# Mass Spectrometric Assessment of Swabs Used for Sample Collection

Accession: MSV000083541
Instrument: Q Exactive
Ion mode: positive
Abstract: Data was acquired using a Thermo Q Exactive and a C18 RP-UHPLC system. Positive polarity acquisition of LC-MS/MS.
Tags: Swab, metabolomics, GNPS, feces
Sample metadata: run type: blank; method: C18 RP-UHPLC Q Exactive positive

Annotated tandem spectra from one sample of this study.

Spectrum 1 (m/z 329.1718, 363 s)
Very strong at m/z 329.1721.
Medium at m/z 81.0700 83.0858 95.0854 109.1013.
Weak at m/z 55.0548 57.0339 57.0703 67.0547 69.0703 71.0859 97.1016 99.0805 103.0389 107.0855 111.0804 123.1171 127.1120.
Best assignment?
Ion formula C18H26NaO4+; adduct and structure open. Another ion of the same compound would help confirm this.
Peak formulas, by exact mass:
  m/z 329.1721 C18H26NaO4+ precursor
  m/z 127.1120 C8H15O+
  m/z 123.1171 C9H15+
  m/z 111.0804 C7H11O+
  m/z 109.1013 C8H13+
  m/z 107.0855 C8H11+
  m/z 103.0389 C4H7O3+
  m/z 99.0805 C6H11O+
  m/z 97.1016 C7H13+
  m/z 95.0854 C7H11+
  m/z 83.0858 C6H11+
  m/z 81.0700 C6H9+
  m/z 71.0859 C5H11+
  m/z 69.0703 C5H9+
  m/z 67.0547 C5H7+
  m/z 57.0703 C4H9+
  m/z 57.0339 C3H5O+
  m/z 55.0548 C4H7+

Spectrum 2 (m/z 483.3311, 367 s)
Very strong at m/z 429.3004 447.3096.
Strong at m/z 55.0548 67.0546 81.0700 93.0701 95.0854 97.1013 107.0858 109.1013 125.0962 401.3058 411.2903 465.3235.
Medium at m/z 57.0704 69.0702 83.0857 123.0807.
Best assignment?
Ion formula C27H47O7+; adduct and structure open.
Peak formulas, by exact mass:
  m/z 447.3096 C27H43O5+ (loss of 2 H2O)
  m/z 429.3004 C27H41O4+ (loss of 3 H2O)
  m/z 411.2903 C27H39O3+ (loss of H8O4)
  m/z 401.3058 C26H41O3+ (loss of CH6O4)
  m/z 125.0962 C8H13O+
  m/z 123.0807 C8H11O+
  m/z 109.1013 C8H13+
  m/z 107.0858 C8H11+
  m/z 97.1013 C7H13+
  m/z 95.0854 C7H11+
  m/z 93.0701 C7H9+
  m/z 83.0857 C6H11+
  m/z 81.0700 C6H9+
  m/z 69.0702 C5H9+
  m/z 67.0546 C5H7+
  m/z 57.0704 C4H9+
  m/z 55.0548 C4H7+

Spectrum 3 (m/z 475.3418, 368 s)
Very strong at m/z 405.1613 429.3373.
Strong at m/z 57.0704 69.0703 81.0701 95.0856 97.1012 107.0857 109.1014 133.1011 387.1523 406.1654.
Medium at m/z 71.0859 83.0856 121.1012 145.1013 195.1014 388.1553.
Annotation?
Ion formula C29H47O5+; adduct and structure open.
Peak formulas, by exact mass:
  m/z 429.3373 C28H45O3+ (loss of CH2O2)
  m/z 195.1014 C11H15O3+
  m/z 145.1013 C11H13+
  m/z 133.1011 C10H13+
  m/z 121.1012 C9H13+
  m/z 109.1014 C8H13+
  m/z 107.0857 C8H11+
  m/z 97.1012 C7H13+
  m/z 95.0856 C7H11+
  m/z 83.0856 C6H11+
  m/z 81.0701 C6H9+
  m/z 71.0859 C5H11+
  m/z 69.0703 C5H9+
  m/z 57.0704 C4H9+

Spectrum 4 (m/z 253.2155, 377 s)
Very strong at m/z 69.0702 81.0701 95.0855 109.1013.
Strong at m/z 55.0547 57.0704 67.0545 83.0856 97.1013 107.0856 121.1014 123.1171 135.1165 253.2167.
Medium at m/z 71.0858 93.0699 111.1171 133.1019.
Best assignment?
Ion formula C16H29O2+; adduct and structure open.
Peak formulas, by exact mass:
  m/z 253.2167 C16H29O2+ precursor
  m/z 135.1165 C10H15+
  m/z 133.1019 C10H13+
  m/z 123.1171 C9H15+
  m/z 121.1014 C9H13+
  m/z 111.1171 C8H15+
  m/z 109.1013 C8H13+
  m/z 107.0856 C8H11+
  m/z 97.1013 C7H13+
  m/z 95.0855 C7H11+
  m/z 93.0699 C7H9+
  m/z 83.0856 C6H11+
  m/z 81.0701 C6H9+
  m/z 71.0858 C5H11+
  m/z 69.0702 C5H9+
  m/z 67.0545 C5H7+
  m/z 57.0704 C4H9+
  m/z 55.0547 C4H7+

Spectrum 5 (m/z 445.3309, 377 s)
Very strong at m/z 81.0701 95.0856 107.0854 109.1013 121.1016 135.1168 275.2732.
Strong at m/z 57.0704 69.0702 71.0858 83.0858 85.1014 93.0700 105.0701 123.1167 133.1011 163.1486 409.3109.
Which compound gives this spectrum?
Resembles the [M+H]+ spectrum of Ergosterol peroxide (CC(C)C(C)C=CC(C)C1CCC2C1(C)CCC1C23C=CC2(CC(O)CCC12C)OO3, m/z 429.3363); the precursor differs by +O. Likely C28H44O4, observed as [M+H]+. The formula is firmer than the structure.
Peak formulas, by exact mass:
  m/z 409.3109 C28H41O2+ (loss of 2 H2O)
  m/z 163.1486 C12H19+
  m/z 135.1168 C10H15+
  m/z 133.1011 C10H13+
  m/z 123.1167 C9H15+
  m/z 121.1016 C9H13+
  m/z 109.1013 C8H13+
  m/z 107.0854 C8H11+
  m/z 105.0701 C8H9+
  m/z 95.0856 C7H11+
  m/z 93.0700 C7H9+
  m/z 83.0858 C6H11+
  m/z 81.0701 C6H9+
  m/z 69.0702 C5H9+
  m/z 57.0704 C4H9+

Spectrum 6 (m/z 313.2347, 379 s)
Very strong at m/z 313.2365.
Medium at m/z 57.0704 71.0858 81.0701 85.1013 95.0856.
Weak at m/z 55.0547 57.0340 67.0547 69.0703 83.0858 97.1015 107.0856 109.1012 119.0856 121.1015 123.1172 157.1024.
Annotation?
Ion C16H34NaO4+, likely [M+Na]+ of C16H34O4; structure open. Likely class: Organooxygen compounds. Another ion of the same compound would help confirm this.
Peak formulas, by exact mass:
  m/z 313.2365 C16H34NaO4+ precursor
  m/z 123.1172 C9H15+
  m/z 121.1015 C9H13+
  m/z 119.0856 C9H11+
  m/z 109.1012 C8H13+
  m/z 107.0856 C8H11+
  m/z 97.1015 C7H13+
  m/z 95.0856 C7H11+
  m/z 85.1013 C6H13+
  m/z 83.0858 C6H11+
  m/z 81.0701 C6H9+
  m/z 71.0858 C5H11+
  m/z 69.0703 C5H9+
  m/z 67.0547 C5H7+
  m/z 57.0704 C4H9+
  m/z 57.0340 C3H5O+
  m/z 55.0547 C4H7+

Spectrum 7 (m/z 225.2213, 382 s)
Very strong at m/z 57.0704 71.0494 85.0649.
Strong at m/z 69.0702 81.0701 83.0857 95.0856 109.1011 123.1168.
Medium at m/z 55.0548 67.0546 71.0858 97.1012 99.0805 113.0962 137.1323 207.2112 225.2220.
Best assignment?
Ion formula C15H29O+; adduct and structure open.
Peak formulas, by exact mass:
  m/z 225.2220 C15H29O+ precursor
  m/z 207.2112 C15H27+ (loss of H2O)
  m/z 137.1323 C10H17+ (loss of C5H12O)
  m/z 123.1168 C9H15+
  m/z 113.0962 C7H13O+
  m/z 109.1011 C8H13+
  m/z 99.0805 C6H11O+
  m/z 97.1012 C7H13+
  m/z 95.0856 C7H11+
  m/z 85.0649 C5H9O+
  m/z 83.0857 C6H11+
  m/z 81.0701 C6H9+
  m/z 71.0858 C5H11+
  m/z 71.0494 C4H7O+
  m/z 69.0702 C5H9+
  m/z 67.0546 C5H7+
  m/z 57.0704 C4H9+
  m/z 55.0548 C4H7+

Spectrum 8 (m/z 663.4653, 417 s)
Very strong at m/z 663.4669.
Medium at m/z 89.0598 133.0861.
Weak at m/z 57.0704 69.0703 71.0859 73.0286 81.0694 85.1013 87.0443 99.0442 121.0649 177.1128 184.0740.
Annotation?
Ion C33H68NaO11+, likely [M+Na]+ of C33H68O11; structure open. Another ion of the same compound would help confirm this.
Peak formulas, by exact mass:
  m/z 663.4669 C33H68NaO11+ precursor
  m/z 184.0740 C9H12O4+•
  m/z 177.1128 C8H17O4+
  m/z 133.0861 C6H13O3+
  m/z 121.0649 C8H9O+
  m/z 99.0442 C5H7O2+
  m/z 89.0598 C4H9O2+
  m/z 87.0443 C4H7O2+
  m/z 85.1013 C6H13+
  m/z 81.0694 C6H9+
  m/z 73.0286 C3H5O2+
  m/z 71.0859 C5H11+
  m/z 69.0703 C5H9+
  m/z 57.0704 C4H9+

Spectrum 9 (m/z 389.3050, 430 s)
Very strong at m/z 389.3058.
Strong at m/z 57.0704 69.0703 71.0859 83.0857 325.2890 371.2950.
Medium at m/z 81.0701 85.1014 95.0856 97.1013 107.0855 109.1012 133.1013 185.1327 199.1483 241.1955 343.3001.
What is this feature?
Ion formula C25H41O3+; adduct and structure open.
Peak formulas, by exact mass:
  m/z 389.3058 C25H41O3+ precursor
  m/z 371.2950 C25H39O2+ (loss of H2O)
  m/z 343.3001 C24H39O+ (loss of CH2O2)
  m/z 325.2890 C24H37+ (loss of CH2O2 + H2O)
  m/z 241.1955 C18H25+
  m/z 199.1483 C15H19+
  m/z 185.1327 C14H17+
  m/z 133.1013 C10H13+
  m/z 109.1012 C8H13+
  m/z 107.0855 C8H11+
  m/z 97.1013 C7H13+
  m/z 95.0856 C7H11+
  m/z 85.1014 C6H13+
  m/z 83.0857 C6H11+
  m/z 81.0701 C6H9+
  m/z 71.0859 C5H11+
  m/z 69.0703 C5H9+
  m/z 57.0704 C4H9+

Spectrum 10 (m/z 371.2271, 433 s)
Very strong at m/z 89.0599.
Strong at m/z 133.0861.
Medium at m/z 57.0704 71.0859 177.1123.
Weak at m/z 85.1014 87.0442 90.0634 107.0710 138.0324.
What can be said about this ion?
Ion formula C16H35O9+; adduct and structure open. Likely class: Organooxygen compounds. Possibly formed in the source.
Peak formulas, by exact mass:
  m/z 177.1123 C8H17O4+
  m/z 133.0861 C6H13O3+
  m/z 89.0599 C4H9O2+
  m/z 87.0442 C4H7O2+
  m/z 71.0859 C5H11+
  m/z 57.0704 C4H9+

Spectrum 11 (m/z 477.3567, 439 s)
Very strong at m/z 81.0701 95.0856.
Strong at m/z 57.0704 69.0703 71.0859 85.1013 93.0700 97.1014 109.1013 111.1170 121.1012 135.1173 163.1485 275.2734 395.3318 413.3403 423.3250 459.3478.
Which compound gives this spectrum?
Ion C29H49O5+, likely [M+H]+ of C29H48O5; structure open.
Peak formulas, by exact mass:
  m/z 459.3478 C29H47O4+ (loss of H2O)
  m/z 423.3250 C29H43O2+ (loss of 3 H2O)
  m/z 413.3403 C28H45O2+ (loss of CH2O2 + H2O)
  m/z 395.3318 C28H43O+ (loss of CH6O4)
  m/z 275.2734 C20H35+
  m/z 163.1485 C12H19+
  m/z 135.1173 C10H15+
  m/z 121.1012 C9H13+
  m/z 111.1170 C8H15+
  m/z 109.1013 C8H13+
  m/z 97.1014 C7H13+
  m/z 95.0856 C7H11+
  m/z 93.0700 C7H9+
  m/z 85.1013 C6H13+
  m/z 81.0701 C6H9+
  m/z 71.0859 C5H11+
  m/z 69.0703 C5H9+
  m/z 57.0704 C4H9+

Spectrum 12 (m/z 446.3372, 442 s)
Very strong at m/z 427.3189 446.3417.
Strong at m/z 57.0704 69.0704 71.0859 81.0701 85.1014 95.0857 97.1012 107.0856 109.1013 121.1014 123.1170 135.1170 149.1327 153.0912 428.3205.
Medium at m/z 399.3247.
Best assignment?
Ion C26H44N3O3+; neutral C26H43N3O3, RDBE 7; structure open.
Peak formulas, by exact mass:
  m/z 446.3417 C26H44N3O3+ precursor
  m/z 427.3189 C26H41N3O2+•
  m/z 399.3247 C25H41N3O+•
  m/z 153.0912 C9H13O2+
  m/z 149.1327 C11H17+
  m/z 135.1170 C10H15+
  m/z 123.1170 C9H15+
  m/z 121.1014 C9H13+
  m/z 109.1013 C8H13+
  m/z 107.0856 C8H11+
  m/z 97.1012 C7H13+
  m/z 95.0857 C7H11+
  m/z 85.1014 C6H13+
  m/z 81.0701 C6H9+
  m/z 71.0859 C5H11+
  m/z 69.0704 C5H9+
  m/z 57.0704 C4H9+
